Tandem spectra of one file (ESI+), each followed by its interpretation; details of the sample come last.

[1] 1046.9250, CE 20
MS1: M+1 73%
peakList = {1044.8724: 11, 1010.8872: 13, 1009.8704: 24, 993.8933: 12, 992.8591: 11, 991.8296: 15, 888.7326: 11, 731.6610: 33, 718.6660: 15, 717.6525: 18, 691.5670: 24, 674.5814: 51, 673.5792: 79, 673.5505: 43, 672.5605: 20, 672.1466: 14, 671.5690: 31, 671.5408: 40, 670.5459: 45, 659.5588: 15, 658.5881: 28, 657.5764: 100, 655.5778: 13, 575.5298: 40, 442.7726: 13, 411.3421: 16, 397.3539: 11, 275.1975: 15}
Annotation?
Unknown. Retention time: 7.9 min.

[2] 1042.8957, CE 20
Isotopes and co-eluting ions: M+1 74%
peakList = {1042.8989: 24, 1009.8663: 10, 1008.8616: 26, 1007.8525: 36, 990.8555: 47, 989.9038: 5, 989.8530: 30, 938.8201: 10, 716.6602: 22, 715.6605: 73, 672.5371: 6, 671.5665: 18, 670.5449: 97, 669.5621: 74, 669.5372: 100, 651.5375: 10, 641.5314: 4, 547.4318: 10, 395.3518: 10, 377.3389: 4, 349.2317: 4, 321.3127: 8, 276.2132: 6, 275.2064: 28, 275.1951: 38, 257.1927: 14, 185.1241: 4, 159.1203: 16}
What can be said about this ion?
No annotation. Retention time: 8.0 min.

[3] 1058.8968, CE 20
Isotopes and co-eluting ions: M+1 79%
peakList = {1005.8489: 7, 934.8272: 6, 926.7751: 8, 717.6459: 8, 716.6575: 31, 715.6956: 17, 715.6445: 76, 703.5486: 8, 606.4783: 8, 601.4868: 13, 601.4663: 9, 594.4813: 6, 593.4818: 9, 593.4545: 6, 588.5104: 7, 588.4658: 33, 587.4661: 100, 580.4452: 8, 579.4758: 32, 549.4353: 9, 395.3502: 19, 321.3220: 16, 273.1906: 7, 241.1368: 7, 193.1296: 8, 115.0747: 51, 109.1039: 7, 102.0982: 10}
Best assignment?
Not annotated. Retention time: 8.0 min.

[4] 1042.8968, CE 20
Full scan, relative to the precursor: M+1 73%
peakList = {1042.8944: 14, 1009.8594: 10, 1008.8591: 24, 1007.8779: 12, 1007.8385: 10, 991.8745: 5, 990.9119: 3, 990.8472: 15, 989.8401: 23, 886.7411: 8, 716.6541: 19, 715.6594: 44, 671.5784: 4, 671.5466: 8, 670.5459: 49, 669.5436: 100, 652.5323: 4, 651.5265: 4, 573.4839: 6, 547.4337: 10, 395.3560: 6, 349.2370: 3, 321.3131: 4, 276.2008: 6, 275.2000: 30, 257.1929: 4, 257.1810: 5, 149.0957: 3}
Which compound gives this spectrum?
Unassigned. Retention time: 8.0 min.

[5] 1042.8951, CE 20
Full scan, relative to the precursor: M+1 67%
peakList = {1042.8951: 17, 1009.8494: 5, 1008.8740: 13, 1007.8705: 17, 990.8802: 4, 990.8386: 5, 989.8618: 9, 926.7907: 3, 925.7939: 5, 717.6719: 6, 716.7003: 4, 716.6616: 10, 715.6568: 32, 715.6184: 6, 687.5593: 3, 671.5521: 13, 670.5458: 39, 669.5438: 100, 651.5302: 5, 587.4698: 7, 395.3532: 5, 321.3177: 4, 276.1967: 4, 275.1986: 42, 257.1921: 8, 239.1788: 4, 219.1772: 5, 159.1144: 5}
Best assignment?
Unassigned. Retention time: 7.9 min.

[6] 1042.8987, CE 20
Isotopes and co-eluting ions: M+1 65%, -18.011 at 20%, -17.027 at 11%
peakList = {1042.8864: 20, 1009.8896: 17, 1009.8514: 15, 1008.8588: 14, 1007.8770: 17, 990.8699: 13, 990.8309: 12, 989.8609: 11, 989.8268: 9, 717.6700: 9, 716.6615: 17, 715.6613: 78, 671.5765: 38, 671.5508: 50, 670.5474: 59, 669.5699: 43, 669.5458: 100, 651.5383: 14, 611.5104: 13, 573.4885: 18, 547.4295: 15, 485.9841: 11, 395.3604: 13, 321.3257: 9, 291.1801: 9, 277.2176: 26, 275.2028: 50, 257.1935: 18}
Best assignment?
Unassigned. Retention time: 8.0 min.

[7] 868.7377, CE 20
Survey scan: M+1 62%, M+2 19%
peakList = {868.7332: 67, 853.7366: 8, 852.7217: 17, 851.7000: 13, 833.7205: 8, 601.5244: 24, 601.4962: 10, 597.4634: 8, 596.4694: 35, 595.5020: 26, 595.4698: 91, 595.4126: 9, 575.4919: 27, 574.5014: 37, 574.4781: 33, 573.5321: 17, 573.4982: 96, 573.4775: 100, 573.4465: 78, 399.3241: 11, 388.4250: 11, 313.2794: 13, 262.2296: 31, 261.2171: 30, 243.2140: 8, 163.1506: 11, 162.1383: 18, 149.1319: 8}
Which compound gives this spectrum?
The ion is C55H98NO6+. Likely class: Glycerolipids. Retention time: 8.0 min.
Assigned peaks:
m/z 149.1319 C11H17+
m/z 262.2296 C18H30O+•
m/z 399.3241 C27H43O2+
m/z 573.4775 C36H63NO4+•
m/z 575.4919 C36H65NO4+•
m/z 595.4698 C39H63O4+
m/z 596.4694 C38H62NO4+
m/z 852.7217 C55H96O6+•
m/z 868.7332 C55H98NO6+ (precursor)

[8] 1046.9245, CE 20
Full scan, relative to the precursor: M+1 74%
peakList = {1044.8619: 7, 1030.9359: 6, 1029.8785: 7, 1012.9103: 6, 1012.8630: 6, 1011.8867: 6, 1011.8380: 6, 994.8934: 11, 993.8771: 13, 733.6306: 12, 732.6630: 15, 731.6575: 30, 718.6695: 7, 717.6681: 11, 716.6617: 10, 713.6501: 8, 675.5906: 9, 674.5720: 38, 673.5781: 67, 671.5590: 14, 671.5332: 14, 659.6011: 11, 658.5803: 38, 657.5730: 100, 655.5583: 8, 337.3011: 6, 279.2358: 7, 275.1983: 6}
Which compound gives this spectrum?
No annotation. Retention time: 7.9 min.

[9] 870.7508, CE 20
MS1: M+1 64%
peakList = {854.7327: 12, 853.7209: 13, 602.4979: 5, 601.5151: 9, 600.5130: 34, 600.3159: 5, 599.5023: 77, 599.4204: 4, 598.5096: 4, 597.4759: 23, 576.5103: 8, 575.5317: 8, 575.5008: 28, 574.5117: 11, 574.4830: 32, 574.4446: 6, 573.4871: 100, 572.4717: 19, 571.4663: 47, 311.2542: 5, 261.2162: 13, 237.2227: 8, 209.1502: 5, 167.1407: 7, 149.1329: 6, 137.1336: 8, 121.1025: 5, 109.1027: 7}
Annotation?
The ion is C55H100NO6+. Likely class: Glycerolipids. Retention time: 8.1 min.
Assigned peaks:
m/z 149.1329 C11H17+
m/z 237.2227 C16H29O+
m/z 573.4871 C37H65O4+
m/z 574.4446 C35H60NO5+
m/z 574.4830 C36H64NO4+
m/z 575.5008 C37H67O4+
m/z 597.4759 C38H63NO4+•
m/z 599.5023 C39H67O4+
m/z 600.5130 C39H68O4+•
m/z 854.7327 C55H98O6+•

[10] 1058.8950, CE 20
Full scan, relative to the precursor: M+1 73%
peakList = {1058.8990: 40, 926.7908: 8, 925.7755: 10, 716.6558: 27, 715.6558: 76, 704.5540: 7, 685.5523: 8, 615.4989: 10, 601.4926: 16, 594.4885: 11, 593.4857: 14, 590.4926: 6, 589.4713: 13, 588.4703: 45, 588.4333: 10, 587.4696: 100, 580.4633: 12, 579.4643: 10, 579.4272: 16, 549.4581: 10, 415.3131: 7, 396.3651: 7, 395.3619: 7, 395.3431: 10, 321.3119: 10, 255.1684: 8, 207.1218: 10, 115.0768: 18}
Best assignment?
No annotation. Retention time: 8.0 min.

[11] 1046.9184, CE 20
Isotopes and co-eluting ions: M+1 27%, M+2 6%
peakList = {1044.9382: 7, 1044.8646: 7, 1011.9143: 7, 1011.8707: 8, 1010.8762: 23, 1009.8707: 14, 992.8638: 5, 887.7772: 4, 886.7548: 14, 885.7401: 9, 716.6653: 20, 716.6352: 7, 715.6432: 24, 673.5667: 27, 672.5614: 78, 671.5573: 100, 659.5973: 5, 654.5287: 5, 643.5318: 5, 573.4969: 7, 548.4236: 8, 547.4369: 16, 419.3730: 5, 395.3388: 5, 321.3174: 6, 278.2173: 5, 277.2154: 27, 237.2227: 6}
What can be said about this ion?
Unknown. Retention time: 8.1 min.

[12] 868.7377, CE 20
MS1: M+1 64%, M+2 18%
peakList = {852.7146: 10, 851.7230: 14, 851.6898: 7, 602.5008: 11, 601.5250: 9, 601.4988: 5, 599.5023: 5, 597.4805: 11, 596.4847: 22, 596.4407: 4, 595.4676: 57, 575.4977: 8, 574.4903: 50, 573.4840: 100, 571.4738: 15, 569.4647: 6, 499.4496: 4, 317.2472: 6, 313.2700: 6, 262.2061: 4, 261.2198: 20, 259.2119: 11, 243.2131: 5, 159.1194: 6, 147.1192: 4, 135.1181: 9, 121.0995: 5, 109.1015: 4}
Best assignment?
triacylglycerol; TG 52:6; C55H94O6; [M+NH4]+. Sum composition; the individual chains are not resolved. Retention time: 7.9 min.
Assigned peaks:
m/z 261.2198 C18H29O+
m/z 317.2472 C21H33O2+
m/z 499.4496 C34H59O2+
m/z 571.4738 C37H63O4+
m/z 599.5023 C39H67O4+

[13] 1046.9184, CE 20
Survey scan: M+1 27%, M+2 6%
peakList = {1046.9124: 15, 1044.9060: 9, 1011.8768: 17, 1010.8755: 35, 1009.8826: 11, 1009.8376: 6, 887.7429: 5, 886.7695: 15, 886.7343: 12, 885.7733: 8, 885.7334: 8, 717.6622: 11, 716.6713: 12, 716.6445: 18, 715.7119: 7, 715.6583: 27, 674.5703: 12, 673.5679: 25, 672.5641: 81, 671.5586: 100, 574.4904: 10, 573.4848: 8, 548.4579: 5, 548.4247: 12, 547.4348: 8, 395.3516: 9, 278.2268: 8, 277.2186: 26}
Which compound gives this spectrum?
Unknown. Retention time: 8.1 min.

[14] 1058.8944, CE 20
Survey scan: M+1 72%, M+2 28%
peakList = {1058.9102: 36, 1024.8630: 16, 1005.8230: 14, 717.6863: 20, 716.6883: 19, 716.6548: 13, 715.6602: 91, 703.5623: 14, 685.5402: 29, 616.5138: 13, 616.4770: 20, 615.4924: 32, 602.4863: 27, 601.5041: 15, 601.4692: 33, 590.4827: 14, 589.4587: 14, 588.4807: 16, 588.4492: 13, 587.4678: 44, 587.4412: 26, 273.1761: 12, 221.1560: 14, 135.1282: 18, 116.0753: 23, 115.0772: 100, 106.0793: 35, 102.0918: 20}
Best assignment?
Not annotated. Retention time: 8.0 min.

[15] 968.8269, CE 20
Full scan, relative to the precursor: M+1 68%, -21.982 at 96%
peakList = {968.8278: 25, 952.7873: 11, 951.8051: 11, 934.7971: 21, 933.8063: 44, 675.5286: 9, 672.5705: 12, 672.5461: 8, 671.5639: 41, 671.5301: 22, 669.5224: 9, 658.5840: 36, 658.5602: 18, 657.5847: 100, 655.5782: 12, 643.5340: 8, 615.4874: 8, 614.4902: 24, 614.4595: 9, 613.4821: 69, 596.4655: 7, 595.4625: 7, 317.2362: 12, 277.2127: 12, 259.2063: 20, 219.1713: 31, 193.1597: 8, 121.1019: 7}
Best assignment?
Level 3: C61H106O7 | [M+NH4]+ | TG 58:6;O or isomer. Sum composition; the individual chains are not resolved. Compound class: triacylglycerol. Retention time: 8.0 min.
Assigned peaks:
m/z 121.1019 C9H13+
m/z 259.2063 C18H27O+
m/z 596.4655 C38H62NO4+
m/z 613.4821 C39H65O5+
m/z 657.5847 C43H77O4+
m/z 671.5639 C43H75O5+
m/z 968.8278 C61H110NO7+ (precursor)

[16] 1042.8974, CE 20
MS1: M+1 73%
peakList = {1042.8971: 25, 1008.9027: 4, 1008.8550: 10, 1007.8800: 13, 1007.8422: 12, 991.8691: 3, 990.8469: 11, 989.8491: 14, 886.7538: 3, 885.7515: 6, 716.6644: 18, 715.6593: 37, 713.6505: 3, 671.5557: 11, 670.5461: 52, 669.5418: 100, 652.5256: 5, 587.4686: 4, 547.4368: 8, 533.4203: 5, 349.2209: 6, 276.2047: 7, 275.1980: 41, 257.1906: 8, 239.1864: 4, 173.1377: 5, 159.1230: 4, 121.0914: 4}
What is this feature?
Unknown. Retention time: 7.9 min.

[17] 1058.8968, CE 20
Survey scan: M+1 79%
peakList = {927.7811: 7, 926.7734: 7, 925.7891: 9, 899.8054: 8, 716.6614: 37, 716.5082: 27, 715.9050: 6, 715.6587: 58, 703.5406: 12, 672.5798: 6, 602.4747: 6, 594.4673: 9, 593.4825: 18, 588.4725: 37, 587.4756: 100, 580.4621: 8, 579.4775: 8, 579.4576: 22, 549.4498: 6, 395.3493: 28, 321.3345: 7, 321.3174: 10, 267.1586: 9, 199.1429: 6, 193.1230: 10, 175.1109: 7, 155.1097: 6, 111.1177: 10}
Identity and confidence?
Unassigned. Retention time: 8.1 min.

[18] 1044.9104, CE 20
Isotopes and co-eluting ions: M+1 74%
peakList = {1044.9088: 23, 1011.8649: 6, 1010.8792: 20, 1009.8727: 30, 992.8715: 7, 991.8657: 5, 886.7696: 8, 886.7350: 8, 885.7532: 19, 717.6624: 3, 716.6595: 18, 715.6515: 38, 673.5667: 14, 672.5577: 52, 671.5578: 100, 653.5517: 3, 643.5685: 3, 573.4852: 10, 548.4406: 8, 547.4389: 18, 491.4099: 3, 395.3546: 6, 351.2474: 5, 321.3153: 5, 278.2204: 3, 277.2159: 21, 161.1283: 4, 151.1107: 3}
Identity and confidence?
No annotation. Retention time: 8.1 min.

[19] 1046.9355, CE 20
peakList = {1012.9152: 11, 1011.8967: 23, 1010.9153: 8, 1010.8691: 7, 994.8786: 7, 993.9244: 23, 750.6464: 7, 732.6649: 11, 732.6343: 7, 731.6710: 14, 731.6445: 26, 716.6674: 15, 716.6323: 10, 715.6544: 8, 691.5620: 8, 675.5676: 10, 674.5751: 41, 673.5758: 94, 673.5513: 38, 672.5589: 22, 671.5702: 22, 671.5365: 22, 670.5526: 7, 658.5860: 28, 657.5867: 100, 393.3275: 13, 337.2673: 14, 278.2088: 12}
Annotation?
Unassigned. Retention time: 8.0 min.

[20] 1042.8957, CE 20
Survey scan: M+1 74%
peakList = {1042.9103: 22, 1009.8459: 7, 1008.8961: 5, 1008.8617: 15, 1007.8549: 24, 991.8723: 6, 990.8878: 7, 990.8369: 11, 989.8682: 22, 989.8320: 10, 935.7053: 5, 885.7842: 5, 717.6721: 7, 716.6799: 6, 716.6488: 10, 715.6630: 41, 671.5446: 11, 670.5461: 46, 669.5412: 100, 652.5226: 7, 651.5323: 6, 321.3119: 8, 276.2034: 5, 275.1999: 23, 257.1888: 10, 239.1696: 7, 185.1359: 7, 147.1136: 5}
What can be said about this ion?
No confident match or formula. Retention time: 8.0 min.

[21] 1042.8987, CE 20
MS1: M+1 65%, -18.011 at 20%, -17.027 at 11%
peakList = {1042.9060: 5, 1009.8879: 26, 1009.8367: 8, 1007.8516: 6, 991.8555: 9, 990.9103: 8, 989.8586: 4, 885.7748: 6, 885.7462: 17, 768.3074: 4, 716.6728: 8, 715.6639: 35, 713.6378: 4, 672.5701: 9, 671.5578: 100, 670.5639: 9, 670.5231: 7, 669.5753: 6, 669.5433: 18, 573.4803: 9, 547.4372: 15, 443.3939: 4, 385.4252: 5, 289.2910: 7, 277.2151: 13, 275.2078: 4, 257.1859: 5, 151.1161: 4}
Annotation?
No annotation. Retention time: 8.0 min.

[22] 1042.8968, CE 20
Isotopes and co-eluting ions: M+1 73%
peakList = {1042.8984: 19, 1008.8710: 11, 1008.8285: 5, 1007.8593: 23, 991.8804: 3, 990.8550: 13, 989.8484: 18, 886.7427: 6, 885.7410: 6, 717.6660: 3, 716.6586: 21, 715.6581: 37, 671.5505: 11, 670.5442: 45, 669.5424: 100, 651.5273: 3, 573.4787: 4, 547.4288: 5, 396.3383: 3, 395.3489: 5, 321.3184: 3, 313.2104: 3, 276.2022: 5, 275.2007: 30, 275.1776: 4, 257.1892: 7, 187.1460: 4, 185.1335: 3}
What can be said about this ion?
No confident match or formula. Retention time: 7.9 min.

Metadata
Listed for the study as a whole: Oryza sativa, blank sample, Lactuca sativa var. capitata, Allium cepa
Mass spectrometer: Waters Xevo G2 Q-Tof
This injection: organism: Brassica napus; tissue: seed
Project: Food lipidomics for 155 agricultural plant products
